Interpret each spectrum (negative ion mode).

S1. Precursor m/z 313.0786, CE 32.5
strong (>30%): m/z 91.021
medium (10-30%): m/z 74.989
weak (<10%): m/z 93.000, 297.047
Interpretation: No confident match or formula. Elutes at 2.7 min.

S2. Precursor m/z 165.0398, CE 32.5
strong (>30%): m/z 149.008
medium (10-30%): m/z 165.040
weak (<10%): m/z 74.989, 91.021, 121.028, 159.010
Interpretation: No annotation. Elutes at 2.7 min.

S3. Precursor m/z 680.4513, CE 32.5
strong (>30%): m/z 143.107 [C8H15O2-], 255.232 [C16H31O2-]
medium (10-30%): m/z 59.012
weak (<10%): m/z 78.957, 94.093, 158.067, 168.041, 261.147, 335.848, 350.406, 434.315, 536.631, 606.411
Interpretation: [M+CH3COO]- of PC 8:0_16:0, C32H64NO8P (rule-based lipid annotation). Elutes at 2.7 min.

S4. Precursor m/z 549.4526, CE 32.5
strong (>30%): m/z 295.228 [C18H31O3-], 549.452 [C34H61O5- (precursor)]
medium (10-30%): m/z 271.228 [C16H31O3-], 435.483, 505.463 [C33H61O3- (CO2 lost)], 530.502, 531.441 [C34H59O4- (H2O lost)]
weak (<10%): m/z 54.070
Interpretation: The ion is C34H61O5-. Elutes at 2.7 min.

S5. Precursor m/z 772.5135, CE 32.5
strong (>30%): m/z 281.249 [C18H33O2-], 311.223 [C18H31O4-]
medium (10-30%): m/z 171.102 [C9H15O3-], 255.233 [C16H31O2-]
weak (<10%): m/z 53.902, 78.958, 139.112 [C9H15O-], 140.011 [C2H7NO4P-], 169.123, 196.038 [C5H11NO5P-], 211.133, 270.783, 281.280, 283.263 [C18H35O2-], 293.212 [C18H29O3-], 295.228 [C18H31O3-], 319.231, 337.240, 363.682, 420.345, 584.371, 652.032, 772.519 [C41H75NO10P- (precursor)]
Interpretation: Lipid PE 36:3;O2 (C41H76NO10P, [M-H]-); chains and positions are not fixed. Elutes at 2.8 min.

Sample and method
Organism or sample type: Homo sapiens
Instrument: Thermo Q Exactive Orbitrap
Study design: Untargeted lipidomics of whole blood from patients with maple syrup urine disease (MSUD), MSUD patients after liver transplantation, and healthy controls. The study asks how blood lipid profiles differ between these groups.
Extract: methanol
Material: whole blood
Method: reversed-phase C18, negative mode
Clinical group: healthy control
Sample: disease state: Healthy control
Dataset: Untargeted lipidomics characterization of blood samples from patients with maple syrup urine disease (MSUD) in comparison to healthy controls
